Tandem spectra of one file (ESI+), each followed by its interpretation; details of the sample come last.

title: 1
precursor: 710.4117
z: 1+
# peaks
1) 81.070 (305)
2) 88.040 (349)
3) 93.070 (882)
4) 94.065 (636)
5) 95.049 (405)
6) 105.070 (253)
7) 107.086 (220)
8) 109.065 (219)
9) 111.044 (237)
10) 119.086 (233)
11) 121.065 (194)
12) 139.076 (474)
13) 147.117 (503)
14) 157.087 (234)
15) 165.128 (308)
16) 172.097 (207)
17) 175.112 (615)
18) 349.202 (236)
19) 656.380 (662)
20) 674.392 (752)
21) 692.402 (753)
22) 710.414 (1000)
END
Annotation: Composition C37H60NO12+; not identified further. (p = 0.97). It comes off at 5.9 min.
Peak assignments: 710.414 C37H60NO12+ (precursor); 692.402 C37H58NO11+; 674.392 C37H56NO10+; 656.380 C37H54NO9+; 349.202 C20H29O5+; 175.112 C12H15O+; 172.097 C8H14NO3+; 165.128 C11H17O+; 157.087 C8H13O3+; 147.117 C11H15+; 139.076 C8H11O2+; 121.065 C8H9O+; 119.086 C9H11+; 111.044 C6H7O2+; 109.065 C7H9O+; 107.086 C8H11+; 105.070 C8H9+; 95.049 C6H7O+; 94.065 C6H8N+; 93.070 C7H9+; 88.040 C3H6NO2+; 81.070 C6H9+

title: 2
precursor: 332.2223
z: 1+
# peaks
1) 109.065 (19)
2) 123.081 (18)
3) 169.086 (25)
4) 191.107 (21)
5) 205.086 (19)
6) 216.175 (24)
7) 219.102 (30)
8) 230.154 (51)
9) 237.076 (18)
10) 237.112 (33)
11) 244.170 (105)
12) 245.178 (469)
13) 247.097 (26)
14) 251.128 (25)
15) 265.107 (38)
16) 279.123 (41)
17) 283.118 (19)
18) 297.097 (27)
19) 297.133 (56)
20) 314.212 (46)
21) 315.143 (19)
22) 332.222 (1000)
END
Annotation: Composition C20H30NO3+; not identified further. (p = 0.97). It comes off at 4.9 min.
Peak assignments: 332.222 C20H30NO3+ (precursor); 314.212 C20H28NO2+; 245.178 C16H23NO+•; 244.170 C16H22NO+; 230.154 C15H20NO+; 219.102 C13H15O3+; 216.175 C15H22N+; 205.086 C12H13O3+; 191.107 C12H15O2+; 169.086 C9H13O3+

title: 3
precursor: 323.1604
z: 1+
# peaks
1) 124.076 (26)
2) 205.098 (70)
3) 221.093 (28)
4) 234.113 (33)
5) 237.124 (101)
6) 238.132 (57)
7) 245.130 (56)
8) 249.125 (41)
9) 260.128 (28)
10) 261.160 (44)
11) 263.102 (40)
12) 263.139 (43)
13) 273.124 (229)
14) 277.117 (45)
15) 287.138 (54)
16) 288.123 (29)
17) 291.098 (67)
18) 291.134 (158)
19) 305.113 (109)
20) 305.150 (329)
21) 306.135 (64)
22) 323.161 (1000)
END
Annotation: Tentative composition C16H23N2O5+. (p = 0.81). It comes off at 3.6 min.
Peak assignments: 323.161 C16H23N2O5+ (precursor); 305.150 C16H21N2O4+; 291.134 C15H19N2O4+; 288.123 C16H18NO4+; 273.124 C15H17N2O3+; 263.139 C14H19N2O3+; 263.102 C13H15N2O4+; 261.160 C15H21N2O2+; 260.128 C15H18NO3+; 238.132 C12H18N2O3+•; 237.124 C12H17N2O3+; 234.113 C13H16NO3+; 221.093 C11H13N2O3+; 205.098 C11H13N2O2+; 124.076 C7H10NO+

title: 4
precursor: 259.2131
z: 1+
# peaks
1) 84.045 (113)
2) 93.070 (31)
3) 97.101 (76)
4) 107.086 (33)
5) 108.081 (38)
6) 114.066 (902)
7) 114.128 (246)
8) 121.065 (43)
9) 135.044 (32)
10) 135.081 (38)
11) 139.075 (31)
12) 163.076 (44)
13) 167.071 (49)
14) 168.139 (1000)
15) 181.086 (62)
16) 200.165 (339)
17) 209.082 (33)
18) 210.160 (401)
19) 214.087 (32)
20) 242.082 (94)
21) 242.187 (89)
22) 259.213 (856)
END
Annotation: C12H27N4O2+; most likely C12H26N4O2 as [M+H]+. No structure assigned. (p = 0.80). It comes off at 5.1 min.
Peak assignments: 259.213 C12H27N4O2+ (precursor); 242.187 C12H24N3O2+; 210.160 C11H20N3O+; 200.165 C11H22NO2+; 168.139 C10H18NO+; 121.065 C8H9O+; 114.128 C7H16N+; 114.066 C4H8N3O+; 97.101 C7H13+; 84.045 C4H6NO+

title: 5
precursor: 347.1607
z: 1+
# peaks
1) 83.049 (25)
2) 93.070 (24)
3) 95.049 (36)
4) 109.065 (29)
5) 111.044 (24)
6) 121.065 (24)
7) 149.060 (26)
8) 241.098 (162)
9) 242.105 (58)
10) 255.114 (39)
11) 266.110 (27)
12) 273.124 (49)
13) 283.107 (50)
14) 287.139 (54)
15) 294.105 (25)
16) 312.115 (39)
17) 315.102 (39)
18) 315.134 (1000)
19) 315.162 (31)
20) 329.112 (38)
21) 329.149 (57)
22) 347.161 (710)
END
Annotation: Composition C18H23N2O5+; not identified further. (p = 1.00). It comes off at 3.8 min.
Peak assignments: 347.161 C18H23N2O5+ (precursor); 329.149 C18H21N2O4+; 315.134 C17H19N2O4+; 287.139 C16H19N2O3+; 283.107 C16H15N2O3+; 273.124 C15H17N2O3+; 241.098 C14H13N2O2+

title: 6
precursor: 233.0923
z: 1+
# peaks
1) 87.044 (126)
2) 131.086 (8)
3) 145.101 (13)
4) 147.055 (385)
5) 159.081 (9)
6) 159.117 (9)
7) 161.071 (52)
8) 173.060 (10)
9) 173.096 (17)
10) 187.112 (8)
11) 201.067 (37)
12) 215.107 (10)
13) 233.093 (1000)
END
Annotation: C12H13N2O3+; most likely C12H12N2O3 as [M+H]+. No structure assigned. (p = 0.97). It comes off at 5.5 min.
Peak assignments: 233.093 C12H13N2O3+ (precursor); 161.071 C9H9N2O+; 147.055 C8H7N2O+; 87.044 C4H7O2+
Ranked candidates for C12H12N2O3 [M+H]+: methyl 3-(4-oxoquinazolin-3-yl)propanoate, COC(=O)CCn1cnc2ccccc2c1=O, p=23%; something else, p=77%

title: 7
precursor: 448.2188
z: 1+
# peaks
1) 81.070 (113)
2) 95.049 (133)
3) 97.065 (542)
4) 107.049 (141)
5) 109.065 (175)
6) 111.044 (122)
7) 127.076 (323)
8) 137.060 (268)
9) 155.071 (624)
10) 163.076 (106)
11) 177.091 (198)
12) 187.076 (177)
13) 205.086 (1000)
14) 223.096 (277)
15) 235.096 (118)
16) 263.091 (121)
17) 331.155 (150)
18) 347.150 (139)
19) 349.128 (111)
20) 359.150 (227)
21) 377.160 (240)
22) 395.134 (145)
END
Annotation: C20H34NO10+; most likely C20H30O10 as [M+NH4]+. No structure assigned. (p = 0.96). It comes off at 3.9 min.
Peak assignments: 377.160 C20H25O7+; 359.150 C20H23O6+; 349.128 C18H21O7+; 347.150 C19H23O6+; 331.155 C19H23O5+; 235.096 C13H15O4+; 223.096 C12H15O4+; 205.086 C12H13O3+; 187.076 C12H11O2+; 177.091 C11H13O2+; 163.076 C10H11O2+; 155.071 C8H11O3+; 137.060 C8H9O2+; 127.076 C7H11O2+; 111.044 C6H7O2+; 109.065 C7H9O+; 107.049 C7H7O+; 97.065 C6H9O+; 95.049 C6H7O+; 81.070 C6H9+

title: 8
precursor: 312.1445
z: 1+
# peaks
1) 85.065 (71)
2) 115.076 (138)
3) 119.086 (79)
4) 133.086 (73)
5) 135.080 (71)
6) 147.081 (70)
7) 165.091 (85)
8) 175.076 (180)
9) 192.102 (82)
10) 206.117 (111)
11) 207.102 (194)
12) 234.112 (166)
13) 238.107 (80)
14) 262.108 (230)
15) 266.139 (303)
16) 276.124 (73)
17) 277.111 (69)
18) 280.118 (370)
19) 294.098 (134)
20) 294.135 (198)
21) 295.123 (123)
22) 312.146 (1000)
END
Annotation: C15H22NO6+; most likely C15H21NO6 as [M+H]+. No structure assigned. (p = 0.76). It comes off at 3.7 min.
Peak assignments: 312.146 C15H22NO6+ (precursor); 294.135 C15H20NO5+; 280.118 C14H18NO5+; 276.124 C15H18NO4+; 266.139 C14H20NO4+; 262.108 C14H16NO4+; 238.107 C12H16NO4+; 234.112 C13H16NO3+; 207.102 C12H15O3+; 206.117 C12H16NO2+; 192.102 C11H14NO2+; 175.076 C11H11O2+; 165.091 C10H13O2+; 147.081 C10H11O+; 135.080 C9H11O+; 133.086 C6H13O3+; 119.086 C9H11+; 115.076 C6H11O2+; 85.065 C5H9O+

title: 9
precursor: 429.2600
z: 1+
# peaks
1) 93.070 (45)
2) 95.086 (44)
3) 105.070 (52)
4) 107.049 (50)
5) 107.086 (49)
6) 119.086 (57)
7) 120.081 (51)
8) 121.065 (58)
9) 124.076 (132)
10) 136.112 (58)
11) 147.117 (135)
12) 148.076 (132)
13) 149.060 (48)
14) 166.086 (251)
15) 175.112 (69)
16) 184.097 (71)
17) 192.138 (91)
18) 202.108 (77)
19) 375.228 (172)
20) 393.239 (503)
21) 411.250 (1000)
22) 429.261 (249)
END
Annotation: C21H37N2O7+; most likely C21H36N2O7 as [M+H]+. No structure assigned. (p = 0.98). It comes off at 4.2 min.
Peak assignments: 429.261 C21H37N2O7+ (precursor); 411.250 C21H35N2O6+; 393.239 C21H33N2O5+; 375.228 C21H31N2O4+; 202.108 C9H16NO4+; 192.138 C12H18NO+; 184.097 C9H14NO3+; 175.112 C12H15O+; 166.086 C9H12NO2+; 149.060 C9H9O2+; 148.076 C9H10NO+; 147.117 C11H15+; 136.112 C9H14N+; 124.076 C7H10NO+; 121.065 C8H9O+; 120.081 C8H10N+; 119.086 C9H11+; 107.086 C8H11+; 107.049 C7H7O+; 105.070 C8H9+; 95.086 C7H11+; 93.070 C7H9+

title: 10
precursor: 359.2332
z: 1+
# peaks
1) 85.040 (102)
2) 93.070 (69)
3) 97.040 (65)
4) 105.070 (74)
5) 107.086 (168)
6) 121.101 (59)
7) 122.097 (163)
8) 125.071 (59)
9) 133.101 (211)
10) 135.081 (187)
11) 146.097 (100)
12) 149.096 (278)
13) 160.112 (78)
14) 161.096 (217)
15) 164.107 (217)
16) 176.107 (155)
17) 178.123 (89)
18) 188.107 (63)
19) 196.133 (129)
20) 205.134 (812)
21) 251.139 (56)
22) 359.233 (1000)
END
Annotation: Composition C21H31N2O3+; not identified further. (p = 0.93). It comes off at 5.4 min.
Peak assignments: 359.233 C21H31N2O3+ (precursor); 251.139 C13H19N2O3+; 205.134 C12H17N2O+; 196.133 C11H18NO2+; 188.107 C12H14NO+; 178.123 C11H16NO+; 176.107 C11H14NO+; 164.107 C10H14NO+; 161.096 C11H13O+; 160.112 C11H14N+; 149.096 C10H13O+; 146.097 C10H12N+; 135.081 C9H11O+; 133.101 C10H13+; 125.071 C6H9N2O+; 122.097 C8H12N+; 121.101 C9H13+; 107.086 C8H11+; 105.070 C8H9+; 97.040 C4H5N2O+; 93.070 C7H9+; 85.040 C3H5N2O+

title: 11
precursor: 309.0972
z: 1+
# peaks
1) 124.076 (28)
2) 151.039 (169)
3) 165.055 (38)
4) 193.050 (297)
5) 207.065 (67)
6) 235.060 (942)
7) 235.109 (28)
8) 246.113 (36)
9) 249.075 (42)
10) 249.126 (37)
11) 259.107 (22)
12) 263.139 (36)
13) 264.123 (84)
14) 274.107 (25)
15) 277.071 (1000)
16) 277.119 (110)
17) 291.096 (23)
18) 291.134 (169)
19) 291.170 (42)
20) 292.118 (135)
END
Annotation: C15H17O7+; most likely C15H16O7 as [M+H]+. No structure assigned. (p = 0.98). It comes off at 3.6 min.
Peak assignments: 277.071 C14H13O6+; 235.060 C12H11O5+; 207.065 C11H11O4+; 193.050 C10H9O4+; 151.039 C8H7O3+

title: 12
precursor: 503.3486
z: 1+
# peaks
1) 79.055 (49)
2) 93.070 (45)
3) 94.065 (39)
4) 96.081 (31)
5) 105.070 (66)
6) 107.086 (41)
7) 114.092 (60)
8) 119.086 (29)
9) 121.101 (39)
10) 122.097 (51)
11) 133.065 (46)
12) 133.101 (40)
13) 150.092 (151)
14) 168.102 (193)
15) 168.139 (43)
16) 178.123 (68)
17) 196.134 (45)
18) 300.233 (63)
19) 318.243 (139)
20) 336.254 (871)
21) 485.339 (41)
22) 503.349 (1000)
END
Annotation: Composition C29H47N2O5+; not identified further. (p = 0.97). It comes off at 5.4 min.
Peak assignments: 503.349 C29H47N2O5+ (precursor); 485.339 C29H45N2O4+; 336.254 C20H34NO3+; 318.243 C20H32NO2+; 300.233 C20H30NO+; 196.134 C11H18NO2+; 178.123 C11H16NO+; 168.139 C10H18NO+; 168.102 C9H14NO2+; 150.092 C9H12NO+; 133.101 C10H13+; 133.065 C9H9O+; 122.097 C8H12N+; 121.101 C9H13+; 114.092 C6H12NO+; 107.086 C8H11+; 105.070 C8H9+; 94.065 C6H8N+; 93.070 C7H9+; 79.055 C6H7+

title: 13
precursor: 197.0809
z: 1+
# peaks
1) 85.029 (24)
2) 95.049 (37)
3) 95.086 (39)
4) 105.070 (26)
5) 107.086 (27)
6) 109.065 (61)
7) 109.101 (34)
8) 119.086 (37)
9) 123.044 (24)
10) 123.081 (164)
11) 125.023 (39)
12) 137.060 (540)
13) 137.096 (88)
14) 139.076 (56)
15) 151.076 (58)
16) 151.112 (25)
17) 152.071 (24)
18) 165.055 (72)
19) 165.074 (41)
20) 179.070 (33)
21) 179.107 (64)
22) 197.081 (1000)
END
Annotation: Composition C10H13O4+; not identified further. (p = 1.00). It comes off at 4.2 min.
Peak assignments: 197.081 C10H13O4+ (precursor); 179.070 C10H11O3+; 165.055 C9H9O3+; 151.076 C9H11O2+; 139.076 C8H11O2+; 137.060 C8H9O2+; 125.023 C6H5O3+; 123.081 C8H11O+; 123.044 C7H7O2+; 119.086 C9H11+; 109.101 C8H13+; 109.065 C7H9O+; 107.086 C8H11+; 105.070 C8H9+; 95.086 C7H11+; 95.049 C6H7O+; 85.029 C4H5O2+

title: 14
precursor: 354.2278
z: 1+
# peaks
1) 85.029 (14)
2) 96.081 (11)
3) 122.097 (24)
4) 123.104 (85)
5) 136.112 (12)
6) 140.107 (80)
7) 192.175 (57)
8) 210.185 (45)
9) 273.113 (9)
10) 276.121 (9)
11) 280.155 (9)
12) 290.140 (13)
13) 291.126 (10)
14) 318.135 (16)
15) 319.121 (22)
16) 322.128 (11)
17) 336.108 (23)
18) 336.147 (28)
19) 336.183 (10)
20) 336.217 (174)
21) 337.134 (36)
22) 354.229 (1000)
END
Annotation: Tentative composition C19H32NO5+. (p = 0.75). It comes off at 3.6 min.
Peak assignments: 354.229 C19H32NO5+ (precursor); 336.217 C19H30NO4+; 280.155 C15H22NO4+; 210.185 C13H24NO+; 192.175 C13H22N+; 140.107 C8H14NO+; 136.112 C9H14N+; 122.097 C8H12N+; 96.081 C6H10N+; 85.029 C4H5O2+

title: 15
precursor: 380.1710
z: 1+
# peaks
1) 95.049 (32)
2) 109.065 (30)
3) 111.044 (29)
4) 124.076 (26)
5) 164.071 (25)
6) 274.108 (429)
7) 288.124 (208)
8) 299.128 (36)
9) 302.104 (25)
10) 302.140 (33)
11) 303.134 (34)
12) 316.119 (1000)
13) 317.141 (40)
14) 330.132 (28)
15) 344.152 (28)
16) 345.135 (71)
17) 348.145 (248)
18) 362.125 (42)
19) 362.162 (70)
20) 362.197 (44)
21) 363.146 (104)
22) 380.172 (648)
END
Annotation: Composition C19H26NO7+; not identified further. (p = 0.99). It comes off at 4.6 min.
Peak assignments: 380.172 C19H26NO7+ (precursor); 348.145 C18H22NO6+; 345.135 C19H21O6+; 316.119 C17H18NO5+; 288.124 C16H18NO4+; 274.108 C15H16NO4+

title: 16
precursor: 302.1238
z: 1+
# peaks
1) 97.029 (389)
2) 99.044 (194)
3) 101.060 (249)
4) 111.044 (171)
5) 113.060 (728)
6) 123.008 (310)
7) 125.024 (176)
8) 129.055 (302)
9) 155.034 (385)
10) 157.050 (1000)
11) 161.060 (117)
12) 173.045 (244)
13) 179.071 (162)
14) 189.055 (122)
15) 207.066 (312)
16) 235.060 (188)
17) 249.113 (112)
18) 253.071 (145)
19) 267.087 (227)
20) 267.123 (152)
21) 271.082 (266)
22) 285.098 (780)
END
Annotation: C13H20NO7+; most likely C13H16O7 as [M+NH4]+. No structure assigned. (p = 0.99). It comes off at 3.9 min.
Peak assignments: 285.098 C13H17O7+; 271.082 C12H15O7+; 267.087 C13H15O6+; 253.071 C12H13O6+; 235.060 C12H11O5+; 207.066 C11H11O4+; 189.055 C11H9O3+; 179.071 C10H11O3+; 173.045 C7H9O5+; 161.060 C10H9O2+; 157.050 C7H9O4+; 155.034 C7H7O4+; 129.055 C6H9O3+; 125.024 C6H5O3+; 113.060 C6H9O2+; 111.044 C6H7O2+; 101.060 C5H9O2+; 99.044 C5H7O2+; 97.029 C5H5O2+

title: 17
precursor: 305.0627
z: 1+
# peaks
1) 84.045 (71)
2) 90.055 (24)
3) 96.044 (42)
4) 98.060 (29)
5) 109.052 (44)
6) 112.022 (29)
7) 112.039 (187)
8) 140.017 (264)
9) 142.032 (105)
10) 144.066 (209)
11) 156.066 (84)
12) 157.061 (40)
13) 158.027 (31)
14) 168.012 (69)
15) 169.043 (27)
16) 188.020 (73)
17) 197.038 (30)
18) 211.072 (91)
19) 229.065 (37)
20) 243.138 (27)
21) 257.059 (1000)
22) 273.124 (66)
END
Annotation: Composition C11H17N2O4S2+; not identified further. (p = 0.91). It comes off at 5.9 min.
Peak assignments: 257.059 C10H13N2O4S+; 211.072 C9H11N2O4+; 188.020 C7H10NOS2+; 168.012 C7H6NO2S+; 157.061 C6H9N2O3+; 156.066 C7H10NO3+; 144.066 C6H10NO3+; 142.032 C6H8NOS+; 140.017 C6H6NOS+; 112.039 C5H6NO2+; 96.044 C5H6NO+; 84.045 C4H6NO+

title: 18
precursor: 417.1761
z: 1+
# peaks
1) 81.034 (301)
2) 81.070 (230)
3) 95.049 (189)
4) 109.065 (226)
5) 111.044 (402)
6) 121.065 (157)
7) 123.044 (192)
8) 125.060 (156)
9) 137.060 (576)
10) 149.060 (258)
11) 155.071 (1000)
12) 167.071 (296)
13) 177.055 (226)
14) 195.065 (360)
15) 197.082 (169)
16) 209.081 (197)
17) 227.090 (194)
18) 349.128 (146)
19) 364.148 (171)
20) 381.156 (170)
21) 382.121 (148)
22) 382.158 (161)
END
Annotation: Level 4: C19H28O10 | [M+H]+. It comes off at 4.3 min.
Peak assignments: 381.156 C19H25O8+; 349.128 C18H21O7+; 209.081 C11H13O4+; 197.082 C10H13O4+; 195.065 C10H11O4+; 177.055 C10H9O3+; 167.071 C9H11O3+; 155.071 C8H11O3+; 149.060 C9H9O2+; 137.060 C8H9O2+; 125.060 C7H9O2+; 123.044 C7H7O2+; 121.065 C8H9O+; 111.044 C6H7O2+; 109.065 C7H9O+; 95.049 C6H7O+; 81.070 C6H9+; 81.034 C5H5O+

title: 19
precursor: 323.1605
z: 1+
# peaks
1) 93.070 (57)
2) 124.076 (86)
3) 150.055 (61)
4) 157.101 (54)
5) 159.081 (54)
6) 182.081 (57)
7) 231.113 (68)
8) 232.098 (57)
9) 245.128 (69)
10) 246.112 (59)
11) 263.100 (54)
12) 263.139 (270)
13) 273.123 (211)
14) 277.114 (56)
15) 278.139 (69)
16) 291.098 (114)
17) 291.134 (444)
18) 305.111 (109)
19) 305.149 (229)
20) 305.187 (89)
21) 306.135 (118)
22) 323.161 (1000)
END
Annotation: Composition C16H23N2O5+; not identified further. (p = 0.97). It comes off at 4.0 min.
Peak assignments: 323.161 C16H23N2O5+ (precursor); 306.135 C16H20NO5+; 305.149 C16H21N2O4+; 291.134 C15H19N2O4+; 278.139 C15H20NO4+; 273.123 C15H17N2O3+; 263.139 C14H19N2O3+; 246.112 C14H16NO3+; 245.128 C14H17N2O2+; 232.098 C13H14NO3+; 231.113 C13H15N2O2+; 182.081 C9H12NO3+; 159.081 C11H11O+; 157.101 C12H13+; 150.055 C8H8NO2+; 124.076 C7H10NO+; 93.070 C7H9+

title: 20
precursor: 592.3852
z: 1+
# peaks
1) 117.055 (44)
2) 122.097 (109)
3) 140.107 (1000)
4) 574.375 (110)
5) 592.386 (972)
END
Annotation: Composition C33H54NO8+; not identified further. (p = 0.91). It comes off at 6.0 min.
Peak assignments: 592.386 C33H54NO8+ (precursor); 574.375 C33H52NO7+; 140.107 C8H14NO+; 122.097 C8H12N+; 117.055 C5H9O3+

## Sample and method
Mass spectrometer: Q Exactive
Study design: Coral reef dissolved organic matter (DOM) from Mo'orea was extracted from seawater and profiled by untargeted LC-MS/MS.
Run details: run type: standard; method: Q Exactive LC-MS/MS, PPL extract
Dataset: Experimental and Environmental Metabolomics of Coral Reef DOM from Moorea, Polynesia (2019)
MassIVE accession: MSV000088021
